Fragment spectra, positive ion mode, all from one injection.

{"id": "S1", "charge": "1+", "pepmass": 135.0441, "productMz": [77.0389, 79.0545, 89.0388, 91.0544, 93.0701, 95.0493, 107.0493, 107.0857, 117.0336, 135.0443], "RelativeIntensity": [18, 100, 20, 20, 17, 73, 53, 33, 14, 77], "ann": ["C6H5+ loss of C2H2O2", "C6H7+ loss of C2O2", "C7H5+ loss of CH2O2", "C7H7+ loss of CO2", "", "", "C7H7O+ loss of CO", "", "C8H5O+ loss of H2O", "C8H7O2+ (precursor)"]}
-> The ion is C8H7O2+. RT = 500 s

{"id": "S2", "charge": "1+", "pepmass": 175.1120, "productMz": [91.0544, 105.0699, 119.0858, 133.0649, 133.1015, 147.0805, 147.1171, 157.1016, 160.0886, 175.1119], "RelativeIntensity": [8, 16, 36, 9, 16, 11, 18, 8, 24, 100], "ann": ["C7H7+ loss of C5H8O", "C8H9+ loss of C4H6O", "C9H11+ loss of C3H4O", "C9H9O+ loss of C3H6", "C10H13+ loss of C2H2O", "C10H11O+ loss of C2H4", "C11H15+ loss of CO", "C12H13+ loss of H2O", "C11H12O+•", "C12H15O+ (precursor)"]}
-> The ion is C12H15O+. RT = 504 s

{"id": "S3", "charge": "1+", "pepmass": 170.1178, "productMz": [79.0546, 83.0858, 93.0700, 97.1014, 107.0857, 124.1123, 125.0963, 135.0807, 152.0711, 170.1180], "RelativeIntensity": [61, 68, 27, 100, 89, 46, 78, 39, 38, 63], "ann": ["C6H7+ loss of C3H9NO2", "C6H11+ loss of C3H5NO2", "C7H9+ loss of C2H7NO2", "C7H13+ loss of C2H3NO2", "C8H11+ loss of CH5NO2", "C8H14N+ loss of CH2O2", "C8H13O+ loss of CH3NO", "C9H11O+ loss of H2O + NH3", "", "C9H16NO2+ (precursor)"]}
-> The ion is C9H16NO2+. RT = 512 s.
Ranked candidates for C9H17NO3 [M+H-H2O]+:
  9-amino-9-oxononanoic acid, NC(=O)CCCCCCCC(=O)O, p=10%
  none of these, p=90%

{"id": "S4", "charge": "1+", "pepmass": 216.1752, "productMz": [87.0442, 145.0884, 146.0964, 160.1124, 161.1206, 170.0967, 174.1281, 188.1071, 198.1126, 216.1753], "RelativeIntensity": [3, 3, 4, 33, 4, 4, 6, 5, 5, 100], "ann": ["", "", "C10H12N+ loss of C5H10", "C11H14N+ loss of C4H8", "C11H15N+•", "", "C12H16N+ loss of C3H6", "", "", "C15H22N+ (precursor)"]}
-> The ion is C15H22N+. RT = 518 s

{"id": "S5", "charge": "1+", "pepmass": 243.1382, "productMz": [84.0446, 86.0966, 132.1021, 183.1169, 184.1253, 185.0961, 186.1040, 200.1198, 215.1435, 243.1383], "RelativeIntensity": [6, 9, 5, 3, 4, 9, 4, 74, 17, 100], "ann": ["", "", "", "C14H15+ loss of C2H4O2", "", "C13H13O+ loss of C3H6O", "", "C14H16O+•", "C15H19O+ loss of CO", "C16H19O2+ (precursor)"]}
-> The ion is best explained as C16H19O2+. RT = 522 s

{"id": "S6", "charge": "1+", "pepmass": 595.1671, "productMz": [71.0495, 85.0286, 299.0547, 325.0706, 329.0656, 339.0873, 367.0817, 395.0767, 413.0873, 431.0978], "RelativeIntensity": [20, 25, 100, 22, 27, 22, 27, 62, 82, 71], "ann": ["C4H7O+", "C4H5O2+", "C16H11O6+", "C18H13O6+", "C17H13O7+", "C19H15O6+", "C20H15O7+", "", "C21H17O9+", "C21H19O10+"]}
-> The ion is C27H31O15+. RT = 524 s

{"id": "S7", "charge": "1+", "pepmass": 261.1486, "productMz": [85.0287, 141.0188, 173.0966, 187.0757, 188.0835, 201.0914, 204.0784, 218.0943, 219.1020], "RelativeIntensity": [9, 4, 5, 5, 3, 4, 27, 16, 100], "ann": ["C4H5O2+", "", "C12H13O+ loss of C4H8O2", "C12H11O2+ loss of C4H10O", "", "", "C12H12O3+•", "C13H14O3+•", "C13H15O3+ loss of C3H6"]}
-> The ion is C16H21O3+. RT = 528 s

{"id": "S8", "charge": "1+", "pepmass": 339.0716, "productMz": [118.0864, 153.0183, 177.0549, 205.0498, 249.0395, 249.0759, 293.0655, 295.0807, 321.0606, 339.0717], "RelativeIntensity": [68, 17, 12, 58, 100, 28, 12, 10, 16, 85], "ann": ["", "C7H5O4+", "C10H9O3+", "C11H9O4+", "C12H9O6+ loss of C3H6O3", "C13H13O5+ loss of C2H2O4", "C14H13O7+ loss of CH2O2", "C14H15O7+ loss of CO2", "C15H13O8+ loss of H2O", "C15H15O9+ (precursor)"]}
-> Likely formula C15H14O9 ([M+H]+, ion C15H15O9+). RT = 534 s

{"id": "S9", "charge": "1+", "pepmass": 193.0864, "productMz": [105.0700, 109.1013, 119.0857, 133.0650, 133.1015, 147.0808, 151.1120, 161.0600, 163.0759, 193.0861], "RelativeIntensity": [17, 7, 11, 15, 8, 8, 8, 15, 6, 100], "ann": ["C8H9+ loss of C3H4O3", "C8H13+ loss of C3O3", "C9H11+ loss of C2H2O3", "C9H9O+ loss of C2H4O2", "", "C10H11O+ loss of CH2O2", "", "C10H9O2+ loss of CH4O", "C10H11O2+ loss of CH2O", "C11H13O3+ (precursor)"]}
-> The ion is C11H13O3+. RT = 538 s

{"id": "S10", "charge": "1+", "pepmass": 299.1102, "productMz": [79.0543, 81.0702, 95.0858, 109.0648, 127.0367, 183.0295, 195.0633, 213.0735, 282.3154, 299.1105], "RelativeIntensity": [2, 2, 4, 3, 3, 5, 15, 26, 2, 100], "ann": ["C6H7+", "C6H9+", "C7H11+", "C7H9O+", "C4H8NaO3+", "", "C8H12NaO4+", "C8H14NaO5+ loss of C4H6O2", "", "C12H20NaO7+ (precursor)"]}
-> Likely formula C12H20O7 ([M+Na]+, ion C12H20NaO7+). RT = 538 s

{"id": "S11", "charge": "1+", "pepmass": 575.1409, "productMz": [287.0549, 299.0550, 311.0550, 313.0706, 315.0502, 325.0352, 327.0503, 329.0657, 411.0721, 429.0826], "RelativeIntensity": [14, 72, 17, 16, 15, 23, 25, 15, 100, 74], "ann": ["C15H11O6+", "C16H11O6+", "C17H11O6+", "C17H13O6+", "C16H11O7+", "C17H9O7+", "C17H11O7+", "C17H13O7+", "C21H15O9+", "C21H17O10+"]}
-> Likely formula C27H26O14 ([M+H]+, ion C27H27O14+). Likely class: Flavonoids. RT = 541 s

{"id": "S12", "charge": "1+", "pepmass": 609.1458, "productMz": [71.0496, 85.0286, 283.0611, 299.0549, 300.0618, 311.0555, 327.0503, 329.0658, 355.0459, 373.0563], "RelativeIntensity": [12, 13, 5, 90, 4, 7, 12, 100, 12, 60], "ann": ["C4H7O+", "C4H5O2+", "C16H11O5+", "C16H11O6+", "", "C17H11O6+", "C17H11O7+", "C17H13O7+", "C18H11O8+", "C18H13O9+"]}
-> Likely formula C27H28O16 ([M+H]+, ion C27H29O16+). Likely class: Flavonoids. RT = 542 s

{"id": "S13", "charge": "1+", "pepmass": 198.1490, "productMz": [81.0700, 83.0858, 93.0701, 107.0857, 115.9645, 135.1170, 152.1436, 153.1278, 180.1119, 198.1488], "RelativeIntensity": [18, 19, 41, 36, 27, 65, 57, 28, 35, 100], "ann": ["C6H9+", "C6H11+", "C7H9+", "C8H11+ loss of C3H9NO2", "", "C10H15+ loss of CH5NO2", "C10H18N+ loss of CH2O2", "C10H17O+ loss of CH3NO", "", "C11H20NO2+ (precursor)"]}
-> The ion is C11H20NO2+. RT = 556 s

{"id": "S14", "charge": "1+", "pepmass": 272.2584, "productMz": [70.0657, 86.0603, 99.0082, 100.0758, 111.0441, 126.0921, 161.0131, 254.1276, 254.2479, 272.2603], "RelativeIntensity": [3, 11, 3, 23, 5, 3, 4, 7, 100, 33], "ann": ["", "C4H8NO+", "", "C5H10NO+", "", "", "", "", "C16H32NO+ loss of H2O", "C16H34NO2+ (precursor)"]}
-> Likely formula C16H33NO2 ([M+H]+, ion C16H34NO2+). RT = 571 s.
Ranked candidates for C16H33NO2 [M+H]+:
  CCCCCCCCCCCCN1CCOC(O)C1 (in silico), p=11%
  none of these, p=89%

{"id": "S15", "charge": "1+", "pepmass": 339.0716, "productMz": [153.0184, 205.0498, 231.0654, 233.0445, 249.0395, 249.0759, 293.0655, 295.0811, 321.0605, 339.0717], "RelativeIntensity": [19, 59, 6, 6, 100, 33, 14, 12, 12, 92], "ann": ["C7H5O4+", "C11H9O4+", "C13H11O4+", "C12H9O5+", "C12H9O6+ loss of C3H6O3", "C13H13O5+ loss of C2H2O4", "C14H13O7+ loss of CH2O2", "C14H15O7+ loss of CO2", "C15H13O8+ loss of H2O", "C15H15O9+ (precursor)"]}
-> Likely formula C15H14O9 ([M+H]+, ion C15H15O9+). RT = 579 s

{"id": "S16", "charge": "1+", "pepmass": 306.2788, "productMz": [81.0702, 93.0699, 95.0856, 107.0856, 109.1013, 119.0857, 121.1014, 135.1169, 262.2525, 306.2792], "RelativeIntensity": [72, 19, 32, 18, 14, 11, 19, 12, 12, 100], "ann": ["C6H9+", "C7H9+", "C7H11+", "C8H11+", "C8H13+", "C9H11+", "C9H13+", "C10H15+", "C18H32N+ loss of C2H4O", "C20H36NO+ (precursor)"]}
-> The ion is C20H36NO+. RT = 582 s

{"id": "S17", "charge": "1+", "pepmass": 433.2445, "productMz": [72.0812, 136.0760, 143.1179, 180.0117, 198.0223, 207.1134, 235.1081, 235.1434, 263.1396, 334.1762], "RelativeIntensity": [86, 100, 13, 59, 44, 34, 50, 16, 17, 24], "ann": ["C4H10N+", "C8H10NO+", "C7H15N2O+", "", "", "C11H15N2O2+", "C12H15N2O3+", "C13H19N2O2+", "C14H19N2O3+", "C17H24N3O4+ loss of C5H9NO"]}
-> Likely formula C22H32N4O5 ([M+H]+, ion C22H33N4O5+). Likely class: Carboxylic acids and derivatives. RT = 585 s.
Ranked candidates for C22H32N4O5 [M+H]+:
  CC1NC(=O)C(Cc2ccc(O)cc2)NC(=O)C(C(C)C)NC(=O)C(C(C)C)NC1=O (in silico), p=9%
  CC1NC(=O)C(C(C)C)NC(=O)C(C(C)C)NC(=O)C(Cc2ccc(O)cc2)NC1=O (in silico), p=8%
  none of these, p=83%

{"id": "S18", "charge": "1+", "pepmass": 327.1414, "productMz": [81.0702, 95.0858, 123.0418, 127.0368, 137.0574, 213.0736, 223.0945, 251.0702, 327.1417], "RelativeIntensity": [1, 1, 1, 2, 1, 19, 32, 1, 100], "ann": ["", "", "C5H8NaO2+", "C4H8NaO3+", "C6H10NaO2+", "C8H14NaO5+", "C10H16NaO4+", "", "C14H24NaO7+ (precursor)"]}
-> Likely formula C14H24O7 ([M+Na]+, ion C14H24NaO7+). RT = 591 s.
Ranked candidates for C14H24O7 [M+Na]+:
  CCOC(=O)CC(C)OC(=O)CC(C)OC(=O)CC(C)O, p=35%
  none of these, p=65%

{"id": "S19", "charge": "1+", "pepmass": 387.3221, "productMz": [70.0655, 81.0701, 115.0867, 116.0708, 167.0707, 333.2916, 351.3015, 369.1711, 369.3121, 387.3206], "RelativeIntensity": [52, 4, 100, 13, 5, 4, 11, 4, 13, 5], "ann": ["C4H8N+", "C6H9+", "C5H11N2O+", "C5H10NO2+", "", "", "C21H39N2O2+ loss of 2 H2O", "", "C21H41N2O3+ loss of H2O", "C21H43N2O4+ (precursor)"]}
-> Tentative: 3-hydroxyhexadecanoyl ornithine (C21H42N2O4, [M+H]+), CCCCCCCCCCCCCC(O)CC(=O)NC(CCCN)C(=O)O, or a close isomer. The isomer (3-hydroxypentadecanoyl)lysine fits about as well. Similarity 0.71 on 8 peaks. RT = 596 s

{"id": "S20", "charge": "1+", "pepmass": 294.2788, "productMz": [79.0545, 81.0701, 86.0602, 91.0545, 93.0701, 95.0856, 105.0701, 109.1012, 249.1605, 294.2787], "RelativeIntensity": [12, 26, 66, 13, 12, 36, 12, 15, 12, 100], "ann": ["C6H7+", "C6H9+", "C4H8NO+", "C7H7+", "C7H9+", "C7H11+", "C8H9+", "C8H13+", "", "C19H36NO+ (precursor)"]}
-> The ion is C19H36NO+. RT = 602 s

{"id": "S21", "charge": "1+", "pepmass": 312.2893, "productMz": [79.0545, 81.0702, 82.0654, 83.0857, 86.0602, 91.0543, 93.0700, 95.0856, 264.2690, 294.2789], "RelativeIntensity": [9, 12, 5, 7, 5, 5, 7, 12, 10, 100], "ann": ["C6H7+", "C6H9+", "C5H8N+", "C6H11+", "C4H8NO+", "C7H7+", "C7H9+", "C7H11+", "C18H34N+ loss of CH4O2", "C19H36NO+ loss of H2O"]}
-> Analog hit: SPB 17:1;O2 | [M+H]+ | delta +26.0157 | +C2H2. That gives C19H37NO2 ([M+H]+). Reads as C2H2 more (two carbons and a double bond). The formula is firmer than the structure. RT = 606 s

{"id": "S22", "charge": "1+", "pepmass": 408.3124, "productMz": [81.0701, 93.0700, 95.0856, 107.0857, 109.1014, 121.1014, 123.1169, 136.0620, 149.1327, 408.3147], "RelativeIntensity": [22, 9, 22, 14, 11, 9, 11, 100, 9, 13], "ann": ["C6H9+", "C7H9+", "C7H11+", "C8H11+", "C8H13+", "C9H13+", "C9H15+", "C5H6N5+", "C11H17+", "C25H38N5+ (precursor)"]}
-> Likely formula C25H37N5 ([M+H]+, ion C25H38N5+). RT = 608 s.
Ranked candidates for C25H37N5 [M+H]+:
  C=C1CCC2C(C)(C)CCCC2(C)C1CCC(C)=CCn1cnc2ncnc(N)c21 (in silico), p=7%
  CC(C)=CCCC(C)=CCCC(C)=CCCC(C)=CCn1cnc2ncnc(N)c21, p=5%
  CC(=CCn1cnc2ncnc(N)c21)CCC1(C)C(C)CCC2(C)C(C)=CCCC21 (in silico), p=4%
  CC(=CCn1cnc2ncnc(N)c21)CCC1(C)C2=CCCC(C)(C)C2CCC1C (in silico), p=3%
  none of these, p=81%

{"id": "S23", "charge": "1+", "pepmass": 253.2163, "productMz": [81.0701, 83.0857, 95.0857, 97.1014, 109.1014, 121.1012, 133.1014, 135.1171, 217.1954, 235.2059], "RelativeIntensity": [98, 80, 100, 66, 62, 62, 47, 56, 55, 46], "ann": ["C6H9+", "C6H11+", "C7H11+", "C7H13+", "C8H13+", "C9H13+", "C10H13+", "C10H15+", "C16H25+ loss of 2 H2O", "C16H27O+ loss of H2O"]}
-> The ion is C16H29O2+. Likely class: Fatty Acyls. RT = 610 s

{"id": "S24", "charge": "1+", "pepmass": 228.2689, "productMz": [71.0859, 81.0699, 85.1014, 92.0577, 109.1008, 167.0814, 182.1190, 204.9645, 210.1131, 228.2689], "RelativeIntensity": [29, 1, 20, 1, 1, 2, 1, 2, 1, 100], "ann": ["C5H11+", "", "C6H13+", "", "", "", "", "", "", "C15H34N+ (precursor)"]}
-> The ion is C15H34N+. Likely class: Organonitrogen compounds. RT = 617 s

{"id": "S25", "charge": "1+", "pepmass": 304.2995, "productMz": [91.0544, 204.0126, 212.2376, 304.2993], "RelativeIntensity": [71, 2, 26, 100], "ann": ["C7H7+", "", "C14H30N+ loss of C7H8", "C21H38N+ (precursor)"]}
-> The ion is C21H38N+. Likely class: Benzene and substituted derivatives. RT = 617 s

{"id": "S26", "charge": "1+", "pepmass": 415.3538, "productMz": [70.0655, 97.0762, 107.0489, 115.0867, 116.0706, 145.0286, 177.0549, 379.3319, 397.3444, 415.3521], "RelativeIntensity": [53, 4, 5, 100, 14, 9, 15, 10, 12, 5], "ann": ["C4H8N+", "", "C7H7O+", "C5H11N2O+", "C5H10NO2+", "", "", "C23H43N2O2+ loss of 2 H2O", "C23H45N2O3+ loss of H2O", "C23H47N2O4+ (precursor)"]}
-> Likely formula C23H46N2O4 ([M+H]+, ion C23H47N2O4+). Likely class: Carboxylic acids and derivatives. RT = 630 s.
Ranked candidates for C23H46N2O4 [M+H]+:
  3-hydroxyoctadecanoyl ornithine, CCCCCCCCCCCCCCCC(O)CC(=O)NC(CCCN)C(=O)O, p=19%
  none of these, p=81%

{"id": "S27", "charge": "1+", "pepmass": 340.3215, "productMz": [79.0545, 81.0701, 83.0857, 86.0602, 95.0857, 97.1014, 105.0699, 109.1014, 292.2994, 322.3105], "RelativeIntensity": [15, 27, 19, 75, 27, 14, 13, 15, 12, 100], "ann": ["C6H7+", "C6H9+", "C6H11+", "C4H8NO+", "C7H11+", "C7H13+", "C8H9+", "C8H13+", "C20H38N+ loss of CH4O2", "C21H40NO+ loss of H2O"]}
-> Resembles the [M+H]+ spectrum of SPB 17:1;O2 (m/z 286.2741); the precursor differs by +C4H6. Likely C21H41NO2, observed as [M+H]+. The link is tentative. RT = 636 s

{"id": "S28", "charge": "1+", "pepmass": 322.3105, "productMz": [79.0545, 81.0702, 83.0856, 86.0603, 93.0699, 95.0857, 105.0700, 107.0855, 109.1015, 322.3107], "RelativeIntensity": [13, 27, 16, 65, 12, 30, 15, 15, 14, 100], "ann": ["C6H7+", "C6H9+", "C6H11+", "C4H8NO+", "C7H9+", "C7H11+", "C8H9+", "C8H11+", "C8H13+", "C21H40NO+ (precursor)"]}
-> The ion is C21H40NO+. Co-elutes with S27, which gives this ion as a fragment: possibly formed in the source. RT = 637 s

{"id": "S29", "charge": "1+", "pepmass": 256.3000, "productMz": [71.0859, 73.0019, 81.0702, 85.1014, 111.0443, 111.1168, 140.0687, 196.1419, 197.1290, 256.3001], "RelativeIntensity": [17, 1, 1, 11, 1, 1, 1, 2, 2, 100], "ann": ["C5H11+", "", "", "C6H13+", "", "", "", "", "", "C17H38N+ (precursor)"]}
-> The ion is C17H38N+. Likely class: Organonitrogen compounds. RT = 648 s

{"id": "S30", "charge": "1+", "pepmass": 243.1017, "productMz": [71.0859, 85.1013, 97.0649, 133.0649, 183.0808, 187.0758, 215.1071, 225.0917, 228.0781, 243.1018], "RelativeIntensity": [8, 5, 2, 2, 2, 8, 11, 11, 9, 100], "ann": ["", "", "C6H9O+", "C9H9O+", "C13H11O+ loss of C2H4O2", "C12H11O2+ loss of C3H4O", "C14H15O2+ loss of CO", "C15H13O2+ loss of H2O", "C14H12O3+•", "C15H15O3+ (precursor)"]}
-> The ion is C15H15O3+. RT = 652 s

{"id": "S31", "charge": "1+", "pepmass": 440.2072, "productMz": [119.0856, 145.1013, 159.1172, 194.0813, 220.0606, 234.0764, 248.0915, 394.2023, 422.1968, 440.2066], "RelativeIntensity": [14, 10, 7, 12, 16, 5, 6, 24, 100, 66], "ann": ["C9H11+", "C11H13+", "C12H15+", "C10H12NO3+", "C11H10NO4+", "C12H12NO4+", "C13H14NO4+", "C24H28NO4+ loss of CH2O2", "C25H28NO5+ loss of H2O", "C25H30NO6+ (precursor)"]}
-> The ion is C25H30NO6+. RT = 653 s

{"id": "S32", "charge": "1+", "pepmass": 225.1964, "productMz": [83.0857, 95.0856, 100.1122, 109.0649, 109.1014, 123.0806, 137.0962, 143.1181, 165.0916, 225.1966], "RelativeIntensity": [12, 2, 48, 2, 2, 3, 3, 10, 2, 100], "ann": ["C6H11+ (piece *C1CCCCC1)", "C7H11+", "C6H14N+ (piece *NC1CCCCC1)", "C7H9O+", "C8H13+", "C8H11O+", "C9H13O+ loss of C4H12N2", "C7H15N2O+ (piece *NC(=O)NC1CCCCC1)", "", "C13H25N2O+ (precursor)"]}
-> Best structure, with high confidence: Dicyclohexylurea, O=C(NC1CCCCC1)NC1CCCCC1 (C13H24N2O, [M+H]+). Likely class: Organic carbonic acids and derivatives. RT = 656 s.
Ranked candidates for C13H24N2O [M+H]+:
  Dicyclohexylurea, O=C(NC1CCCCC1)NC1CCCCC1, p=92%
  none of these, p=8%

{"id": "S33", "charge": "1+", "pepmass": 311.1849, "productMz": [81.0702, 95.0856, 111.0442, 123.0805, 153.0551, 181.1231, 191.1070, 209.1175, 237.1123, 255.1231], "RelativeIntensity": [5, 6, 11, 5, 18, 6, 9, 100, 82, 13], "ann": ["C6H9+", "C7H11+", "C6H7O2+", "C8H11O+", "C8H9O3+", "C11H17O2+", "C12H15O2+", "C12H17O3+", "C13H17O4+ loss of C4H10O", "C13H19O5+ loss of C4H8"]}
-> Ion formula probably C17H27O5+. RT = 661 s

{"id": "S34", "charge": "1+", "pepmass": 343.2847, "productMz": [81.0701, 93.0701, 95.0857, 107.0857, 109.1013, 121.1013, 123.1169, 135.1170, 261.2213, 279.2319], "RelativeIntensity": [54, 20, 61, 18, 35, 19, 16, 17, 31, 100], "ann": ["C6H9+", "C7H9+", "C7H11+", "C8H11+", "C8H13+", "C9H13+", "C9H15+", "C10H15+", "", "C18H31O2+ loss of C2H8O2"]}
-> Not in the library, but it fragments like FA 18:2 ethyl ester offset by +34.0055 = +H2O2. Ion C20H39O4+, neutral C20H38O4. Suggests two hydroxyls across a double bond. Treat the relationship as a lead only. RT = 667 s

{"id": "S35", "charge": "1+", "pepmass": 361.2953, "productMz": [79.0546, 81.0702, 93.0700, 95.0858, 107.0855, 109.1013, 121.1013, 123.1168, 261.2211, 279.2318], "RelativeIntensity": [22, 89, 34, 97, 35, 56, 30, 36, 36, 100], "ann": ["C6H7+", "C6H9+", "C7H9+", "C7H11+", "C8H11+", "C8H13+", "C9H13+", "C9H15+", "C18H29O+", "C18H31O2+ loss of C2H10O3"]}
-> Likely formula C20H40O5 ([M+H]+, ion C20H41O5+). Likely class: Fatty Acyls. RT = 668 s

{"id": "S36", "charge": "1+", "pepmass": 424.2122, "productMz": [271.0601, 272.0918, 286.0832, 328.1176, 348.1237, 363.1473, 364.1548, 389.1754, 406.2020, 424.2126], "RelativeIntensity": [8, 8, 8, 9, 8, 6, 4, 16, 71, 100], "ann": ["C15H11O5+", "C15H14NO4+", "C16H14O5+•", "C18H18NO5+ loss of C7H12", "", "", "C22H22NO4+ loss of C3H8O", "C25H25O4+ loss of H2O + NH3", "C25H28NO4+ loss of H2O", "C25H30NO5+ (precursor)"]}
-> Ion formula probably C25H30NO5+. RT = 674 s

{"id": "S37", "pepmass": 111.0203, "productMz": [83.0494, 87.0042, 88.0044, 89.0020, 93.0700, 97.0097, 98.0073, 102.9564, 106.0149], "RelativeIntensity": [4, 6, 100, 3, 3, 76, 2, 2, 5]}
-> No annotation. RT = 676 s

{"id": "S38", "charge": "1+", "pepmass": 319.0384, "productMz": [81.0702, 184.0397, 185.0473, 188.0167, 189.0248, 216.0119, 218.0275, 262.0171, 273.0325, 319.0378], "RelativeIntensity": [8, 11, 11, 57, 8, 100, 18, 27, 34, 12], "ann": ["", "C11H6NO2+", "C11H7NO2+•", "C10H6NOS+", "", "C11H6NO2S+", "C11H8NO2S+", "C12H8NO4S+ loss of C2H3NO", "C13H9N2O3S+ loss of CH2O2", "C14H11N2O5S+ (precursor)"]}
-> Likely formula C14H10N2O5S ([M+H]+, ion C14H11N2O5S+). Likely class: Carboxylic acids and derivatives. RT = 677 s

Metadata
Organism: Solanum lycopersicum
MS platform: Q Exactive
Study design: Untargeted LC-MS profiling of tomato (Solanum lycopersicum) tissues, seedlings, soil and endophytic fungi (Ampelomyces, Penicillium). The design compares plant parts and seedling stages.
Material: Surface
Method: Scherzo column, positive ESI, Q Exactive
Extract: moist swab (50% ethanol)
Dataset: Tomato Endophyte Positive Mode
Accession: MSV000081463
